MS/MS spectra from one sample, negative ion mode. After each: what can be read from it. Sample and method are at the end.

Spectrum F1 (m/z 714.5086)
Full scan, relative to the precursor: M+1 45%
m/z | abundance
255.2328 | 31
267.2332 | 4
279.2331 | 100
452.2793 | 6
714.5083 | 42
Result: Ion C39H73NO8P-, likely [M-H]- of C39H74NO8P; structure open. Likely class: Glycerophospholipids. Estimated probability 0.98. Eluted at 15.0 min. Collision energy 21.5.
Annotated peaks: 714.5083 C39H73NO8P- precursor | 452.2793 C21H43NO7P- | 279.2331 C18H31O2- | 267.2332 C17H31O2- | 255.2328 C16H31O2-

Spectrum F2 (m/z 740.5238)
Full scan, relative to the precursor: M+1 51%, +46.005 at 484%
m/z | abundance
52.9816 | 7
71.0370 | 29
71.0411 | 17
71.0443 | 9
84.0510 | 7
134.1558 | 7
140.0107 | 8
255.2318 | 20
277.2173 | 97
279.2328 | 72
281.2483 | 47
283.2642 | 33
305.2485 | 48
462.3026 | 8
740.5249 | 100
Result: phosphatidylethanolamine; PE 36:3; C41H76NO8P; [M-H]-. Only the total of carbons and double bonds is known. Eluted at 15.0 min. Collision energy 21.5.
Annotated peaks: 740.5249 C41H75NO8P- precursor | 305.2485 C20H33O2- | 283.2642 C18H35O2- | 281.2483 C18H33O2- | 279.2328 C18H31O2- | 277.2173 C18H29O2-

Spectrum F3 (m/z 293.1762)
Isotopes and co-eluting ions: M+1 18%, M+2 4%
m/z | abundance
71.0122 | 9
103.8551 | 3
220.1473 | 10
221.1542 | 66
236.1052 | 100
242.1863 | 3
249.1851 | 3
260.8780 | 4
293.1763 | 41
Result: Ion C17H25O4-, likely [M-H]- of C17H26O4; structure open. Estimated probability 0.99. Eluted at 15.1 min. Collision energy 21.5.
Possible structures for C17H26O4 [M-H]- (probability): 0.37 CC(C)(C)C1=CC(O)(CCC(=O)O)C=C(C(C)(C)C)C1=O | 0.04 CCOC(=O)C1=CC(O)(C(C)(C)C)C(=O)C(C(C)(C)C)=C1 | 0.04 (3,5-ditert-butyl-4-hydroxyphenyl) 3-hydroxypropanoate, CC(C)(C)c1cc(OC(=O)CCO)cc(C(C)(C)C)c1O | 0.55 none of these
Annotated peaks: 293.1763 C17H25O4- precursor | 236.1052 C13H16O4-• | 221.1542 C14H21O2- (C3H4O2 lost)

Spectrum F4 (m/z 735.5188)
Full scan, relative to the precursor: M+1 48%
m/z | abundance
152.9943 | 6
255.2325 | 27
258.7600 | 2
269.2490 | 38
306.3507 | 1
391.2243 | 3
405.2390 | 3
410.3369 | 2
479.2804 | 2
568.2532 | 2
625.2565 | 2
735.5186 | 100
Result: Ion C39H76O10P-, likely [M-H]- of C39H77O10P; structure open. Estimated probability 0.98. Eluted at 15.1 min. Collision energy 21.5.
Annotated peaks: 735.5186 C39H76O10P- precursor | 269.2490 C17H33O2- | 255.2325 C16H31O2-

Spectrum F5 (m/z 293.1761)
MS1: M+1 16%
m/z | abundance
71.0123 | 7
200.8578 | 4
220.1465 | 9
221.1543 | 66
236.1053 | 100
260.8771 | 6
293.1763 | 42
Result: Ion formula C17H25O4-; adduct and structure open. Estimated probability 1.00. Eluted at 15.2 min. Collision energy 21.5.
Annotated peaks: 293.1763 C17H25O4- precursor | 236.1053 C13H16O4-• | 221.1543 C14H21O2- (C3H4O2 lost)

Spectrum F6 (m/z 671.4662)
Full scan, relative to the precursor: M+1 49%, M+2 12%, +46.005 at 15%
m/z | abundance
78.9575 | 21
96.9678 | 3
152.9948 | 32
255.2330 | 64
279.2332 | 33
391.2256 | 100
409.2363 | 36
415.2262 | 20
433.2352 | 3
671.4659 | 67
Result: Head-group and chain ions give phosphatidic acid: PA 16:0_18:2, C37H69O8P, [M-H]-. Eluted at 15.3 min. Collision energy 21.5.
Annotated peaks: 671.4659 C37H68O8P- precursor | 415.2262 C21H36O6P- | 409.2363 C19H38O7P- | 391.2256 C19H36O6P- | 279.2332 C18H31O2- | 255.2330 C16H31O2- | 152.9948 C3H6O5P-

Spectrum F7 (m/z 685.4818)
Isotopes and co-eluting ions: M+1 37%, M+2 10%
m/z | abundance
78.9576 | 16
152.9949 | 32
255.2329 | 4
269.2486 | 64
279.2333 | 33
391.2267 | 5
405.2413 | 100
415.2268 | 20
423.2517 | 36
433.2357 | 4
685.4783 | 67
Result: Fragments are those of a phosphatidic acid. Mass fits PA 17:0_18:2, C38H71O8P, as [M-H]-. Eluted at 15.3 min. Collision energy 21.5.
Annotated peaks: 685.4783 C38H70O8P- precursor | 423.2517 C20H40O7P- | 405.2413 C20H38O6P- | 391.2267 C19H36O6P- | 279.2333 C18H31O2- | 269.2486 C17H33O2- | 152.9949 C3H6O5P-

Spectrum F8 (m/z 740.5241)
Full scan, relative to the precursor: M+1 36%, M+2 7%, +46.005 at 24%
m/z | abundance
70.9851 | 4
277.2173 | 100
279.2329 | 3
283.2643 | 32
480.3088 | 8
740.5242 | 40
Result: [M-H]- of PE 18:0_18:3, C41H76NO8P (rule-based lipid annotation). Eluted at 15.3 min. Collision energy 21.5.
Annotated peaks: 740.5242 C41H75NO8P- precursor | 480.3088 C23H47NO7P- | 283.2643 C18H35O2- | 277.2173 C18H29O2-

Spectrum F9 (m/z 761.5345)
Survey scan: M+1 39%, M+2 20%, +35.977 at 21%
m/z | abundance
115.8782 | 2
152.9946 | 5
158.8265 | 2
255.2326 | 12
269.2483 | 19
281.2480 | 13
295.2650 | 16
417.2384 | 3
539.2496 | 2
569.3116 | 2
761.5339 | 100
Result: PG 35:1, C41H79O10P, [M-H]-; phosphatidylglycerol (or its isomer BMP) by its class-specific fragments. Eluted at 15.4 min. Collision energy 21.5.
Annotated peaks: 761.5339 C41H78O10P- precursor | 295.2650 C19H35O2- | 281.2480 C18H33O2- | 269.2483 C17H33O2- | 255.2326 C16H31O2-

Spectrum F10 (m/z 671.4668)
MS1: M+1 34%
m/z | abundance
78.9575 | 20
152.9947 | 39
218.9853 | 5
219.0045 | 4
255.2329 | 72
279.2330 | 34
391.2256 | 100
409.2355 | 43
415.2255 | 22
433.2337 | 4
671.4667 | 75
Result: Level 3: PA 16:0_18:2 | C37H69O8P | [M-H]-. Eluted at 15.5 min. Collision energy 21.5.
Annotated peaks: 671.4667 C37H68O8P- precursor | 415.2255 C21H36O6P- | 409.2355 C19H38O7P- | 391.2256 C19H36O6P- | 279.2330 C18H31O2- | 255.2329 C16H31O2-

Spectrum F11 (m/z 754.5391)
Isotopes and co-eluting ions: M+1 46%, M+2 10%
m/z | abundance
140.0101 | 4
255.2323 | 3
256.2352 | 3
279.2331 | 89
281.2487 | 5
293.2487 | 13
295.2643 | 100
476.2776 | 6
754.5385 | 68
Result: Lipid: PE 18:2_19:1 (C42H78NO8P, [M-H]-). Eluted at 15.5 min. Collision energy 21.5.
Annotated peaks: 754.5385 C42H77NO8P- precursor | 476.2776 C23H43NO7P- | 295.2643 C19H35O2- | 293.2487 C19H33O2- | 281.2487 C18H33O2- | 279.2331 C18H31O2-

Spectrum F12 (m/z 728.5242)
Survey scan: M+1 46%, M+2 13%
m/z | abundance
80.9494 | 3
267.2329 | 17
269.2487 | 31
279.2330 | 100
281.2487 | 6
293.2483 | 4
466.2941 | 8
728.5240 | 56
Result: phosphatidylethanolamine; PE 17:0_18:2; C40H76NO8P; [M-H]-. Eluted at 15.5 min. Collision energy 21.5.
Annotated peaks: 728.5240 C40H75NO8P- precursor | 466.2941 C22H45NO7P- | 281.2487 C18H33O2- | 279.2330 C18H31O2- | 269.2487 C17H33O2- | 267.2329 C17H31O2-

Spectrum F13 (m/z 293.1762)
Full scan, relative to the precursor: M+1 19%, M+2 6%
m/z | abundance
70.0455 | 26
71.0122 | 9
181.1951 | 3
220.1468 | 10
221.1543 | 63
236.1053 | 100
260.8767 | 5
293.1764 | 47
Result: Ion C17H25O4-, likely [M-H]- of C17H26O4; structure open. Estimated probability 0.98. Eluted at 15.6 min. Collision energy 21.5.
Possible structures for C17H26O4 [M-H]- (probability): 0.37 CC(C)(C)C1=CC(O)(CCC(=O)O)C=C(C(C)(C)C)C1=O | 0.04 CCOC(=O)C1=CC(O)(C(C)(C)C)C(=O)C(C(C)(C)C)=C1 | 0.04 (3,5-ditert-butyl-4-hydroxyphenyl) 3-hydroxypropanoate, CC(C)(C)c1cc(OC(=O)CCO)cc(C(C)(C)C)c1O | 0.55 none of these
Annotated peaks: 293.1764 C17H25O4- precursor | 236.1053 C13H16O4-• | 221.1543 C14H21O2- (C3H4O2 lost)

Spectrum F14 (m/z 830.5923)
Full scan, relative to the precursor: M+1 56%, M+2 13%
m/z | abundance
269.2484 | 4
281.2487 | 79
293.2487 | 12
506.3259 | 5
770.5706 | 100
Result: Fragments are those of a phosphatidylcholine. Mass fits PC 18:1_18:1, C44H84NO8P, as [M+HCOO]-. Eluted at 15.6 min. Collision energy 21.5.
Annotated peaks: 770.5706 C43H81NO8P- (C2H4O2 lost) | 506.3259 C25H49NO7P- | 293.2487 C19H33O2- | 281.2487 C18H33O2-

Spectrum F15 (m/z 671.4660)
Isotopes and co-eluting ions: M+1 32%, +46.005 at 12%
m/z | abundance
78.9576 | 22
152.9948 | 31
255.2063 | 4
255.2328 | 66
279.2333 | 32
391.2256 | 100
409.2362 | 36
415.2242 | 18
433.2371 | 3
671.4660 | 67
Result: Level 3: PA 16:0_18:2 | C37H69O8P | [M-H]-. Eluted at 15.6 min. Collision energy 21.5.
Annotated peaks: 671.4660 C37H68O8P- precursor | 409.2362 C19H38O7P- | 391.2256 C19H36O6P- | 279.2333 C18H31O2- | 255.2328 C16H31O2- | 152.9948 C3H6O5P-

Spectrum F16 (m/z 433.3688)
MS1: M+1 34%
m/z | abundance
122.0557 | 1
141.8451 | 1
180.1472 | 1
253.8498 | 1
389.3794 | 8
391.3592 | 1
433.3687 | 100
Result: Ion formula C28H49O3-; adduct and structure open. Estimated probability 0.96. Eluted at 15.7 min. Collision energy 21.5.
Annotated peaks: 433.3687 C28H49O3- precursor | 391.3592 C26H47O2- (C2H2O lost) | 389.3794 C27H49O- (CO2 lost)

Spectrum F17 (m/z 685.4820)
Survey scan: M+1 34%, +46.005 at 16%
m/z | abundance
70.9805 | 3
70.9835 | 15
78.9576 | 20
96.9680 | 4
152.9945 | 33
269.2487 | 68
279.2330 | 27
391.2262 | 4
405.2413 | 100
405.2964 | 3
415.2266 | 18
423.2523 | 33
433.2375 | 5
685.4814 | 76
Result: Level 3: PA 17:0_18:2 | C38H71O8P | [M-H]-. Eluted at 15.7 min. Collision energy 21.5.
Annotated peaks: 685.4814 C38H70O8P- precursor | 423.2523 C20H40O7P- | 415.2266 C21H36O6P- | 405.2413 C20H38O6P- | 391.2262 C19H36O6P- | 279.2330 C18H31O2- | 269.2487 C17H33O2-

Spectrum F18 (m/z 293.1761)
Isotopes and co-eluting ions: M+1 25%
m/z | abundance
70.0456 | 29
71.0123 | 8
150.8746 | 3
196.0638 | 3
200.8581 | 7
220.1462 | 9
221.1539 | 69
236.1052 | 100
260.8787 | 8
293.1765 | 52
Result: Ion C17H25O4-, likely [M-H]- of C17H26O4; structure open. Estimated probability 0.98. Eluted at 15.8 min. Collision energy 21.5.
Possible structures for C17H26O4 [M-H]- (probability): 0.36 CC(C)(C)C1=CC(O)(CCC(=O)O)C=C(C(C)(C)C)C1=O | 0.04 CCOC(=O)C1=CC(O)(C(C)(C)C)C(=O)C(C(C)(C)C)=C1 | 0.04 (3,5-ditert-butyl-4-hydroxyphenyl) 3-hydroxypropanoate, CC(C)(C)c1cc(OC(=O)CCO)cc(C(C)(C)C)c1O | 0.56 none of these
Annotated peaks: 293.1765 C17H25O4- precursor | 236.1052 C13H16O4-• | 221.1539 C14H21O2- (C3H4O2 lost)

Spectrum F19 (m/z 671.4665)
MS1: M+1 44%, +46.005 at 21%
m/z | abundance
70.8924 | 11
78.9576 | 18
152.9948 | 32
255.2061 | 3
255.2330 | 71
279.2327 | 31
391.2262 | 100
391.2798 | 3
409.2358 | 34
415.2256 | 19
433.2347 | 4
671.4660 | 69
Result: Head-group and chain ions give phosphatidic acid: PA 16:0_18:2, C37H69O8P, [M-H]-. Eluted at 15.8 min. Collision energy 21.5.
Annotated peaks: 671.4660 C37H68O8P- precursor | 415.2256 C21H36O6P- | 409.2358 C19H38O7P- | 391.2262 C19H36O6P- | 279.2327 C18H31O2- | 255.2330 C16H31O2-

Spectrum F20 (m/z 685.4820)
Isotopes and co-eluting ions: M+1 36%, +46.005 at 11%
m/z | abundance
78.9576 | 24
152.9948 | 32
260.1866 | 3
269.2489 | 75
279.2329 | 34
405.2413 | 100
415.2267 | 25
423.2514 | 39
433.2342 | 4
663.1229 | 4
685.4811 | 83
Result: PA 17:0_18:2, C38H71O8P, [M-H]-; phosphatidic acid by its class-specific fragments. Eluted at 15.9 min. Collision energy 21.5.
Annotated peaks: 685.4811 C38H70O8P- precursor | 423.2514 C20H40O7P- | 415.2267 C21H36O6P- | 405.2413 C20H38O6P- | 279.2329 C18H31O2- | 269.2489 C17H33O2-

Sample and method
Source: Solanum lycopersicum
Instrument: Thermo Q Exactive Plus Orbitrap
Preparation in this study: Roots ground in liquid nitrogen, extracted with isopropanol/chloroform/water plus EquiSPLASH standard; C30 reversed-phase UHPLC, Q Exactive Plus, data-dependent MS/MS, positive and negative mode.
Strain: Moneymaker
Treatment: control (no waterlogging)
Material: roots
Method: C30 reversed phase, negative mode
Extract: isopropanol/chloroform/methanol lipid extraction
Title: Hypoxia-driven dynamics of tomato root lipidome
